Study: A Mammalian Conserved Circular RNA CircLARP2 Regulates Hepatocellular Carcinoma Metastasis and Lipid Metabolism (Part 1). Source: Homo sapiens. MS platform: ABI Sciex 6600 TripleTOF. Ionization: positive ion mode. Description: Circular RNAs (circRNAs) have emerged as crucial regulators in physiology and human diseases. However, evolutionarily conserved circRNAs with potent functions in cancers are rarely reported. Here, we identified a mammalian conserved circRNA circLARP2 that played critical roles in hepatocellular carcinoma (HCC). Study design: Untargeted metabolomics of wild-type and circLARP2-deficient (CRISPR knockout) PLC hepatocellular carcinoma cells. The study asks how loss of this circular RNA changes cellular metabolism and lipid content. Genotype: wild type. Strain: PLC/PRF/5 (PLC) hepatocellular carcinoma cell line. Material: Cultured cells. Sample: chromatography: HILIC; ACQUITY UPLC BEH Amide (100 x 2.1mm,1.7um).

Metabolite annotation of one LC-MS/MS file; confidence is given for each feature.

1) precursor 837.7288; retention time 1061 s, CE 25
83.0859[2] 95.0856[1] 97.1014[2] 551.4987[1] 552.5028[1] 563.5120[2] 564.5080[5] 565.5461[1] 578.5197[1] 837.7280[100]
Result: Tentative composition C53H98NaO5+.
Peak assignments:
837.7280 = precursor
97.1014 = C7H13+
95.0856 = C7H11+
83.0859 = C6H11+

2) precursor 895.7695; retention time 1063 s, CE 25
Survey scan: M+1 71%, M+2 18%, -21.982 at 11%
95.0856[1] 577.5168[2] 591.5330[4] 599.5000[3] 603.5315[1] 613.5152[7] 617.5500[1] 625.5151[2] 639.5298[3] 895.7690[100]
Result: Likely formula C56H104O6 ([M+Na]+, ion C56H104NaO6+). Likely class: Glycerolipids. (p = 0.95).
Peak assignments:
895.7690 = precursor
625.5151 = C39H70NaO4+
613.5152 = C38H70NaO4+
603.5315 = C37H72NaO4+
599.5000 = C37H68NaO4+
591.5330 = C36H72NaO4+
577.5168 = C35H70NaO4+
95.0856 = C7H11+

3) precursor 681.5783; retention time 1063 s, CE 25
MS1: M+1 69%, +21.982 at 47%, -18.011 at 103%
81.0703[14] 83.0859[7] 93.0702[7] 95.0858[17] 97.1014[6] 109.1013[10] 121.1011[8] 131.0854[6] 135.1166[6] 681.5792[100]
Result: Likely formula C45H78O5 ([M+H-H2O]+, ion C45H77O4+). Likely class: Glycerolipids. (p = 0.91).
Peak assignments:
681.5792 = precursor
135.1166 = C10H15+
131.0854 = C10H11+
121.1011 = C9H13+
109.1013 = C8H13+
97.1014 = C7H13+
95.0858 = C7H11+
93.0702 = C7H9+
83.0859 = C6H11+
81.0703 = C6H9+

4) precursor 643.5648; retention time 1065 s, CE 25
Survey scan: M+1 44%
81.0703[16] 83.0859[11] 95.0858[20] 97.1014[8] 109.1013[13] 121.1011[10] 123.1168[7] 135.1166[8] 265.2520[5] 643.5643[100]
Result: The ion is C42H75O4+. Likely class: Glycerolipids. (p = 0.96).
Peak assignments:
643.5643 = precursor
265.2520 = C18H33O+
135.1166 = C10H15+
123.1168 = C9H15+
121.1011 = C9H13+
109.1013 = C8H13+
97.1014 = C7H13+
95.0858 = C7H11+
83.0859 = C6H11+
81.0703 = C6H9+

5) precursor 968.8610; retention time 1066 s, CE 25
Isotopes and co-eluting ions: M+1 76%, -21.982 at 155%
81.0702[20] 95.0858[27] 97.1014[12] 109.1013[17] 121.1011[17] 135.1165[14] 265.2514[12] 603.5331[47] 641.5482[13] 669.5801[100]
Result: Tentative composition C62H114NO6+.
Peak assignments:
669.5801 = C44H77O4+
603.5331 = C39H71O4+
135.1165 = C10H15+
121.1011 = C9H13+
109.1013 = C8H13+
97.1014 = C7H13+
95.0858 = C7H11+
81.0702 = C6H9+
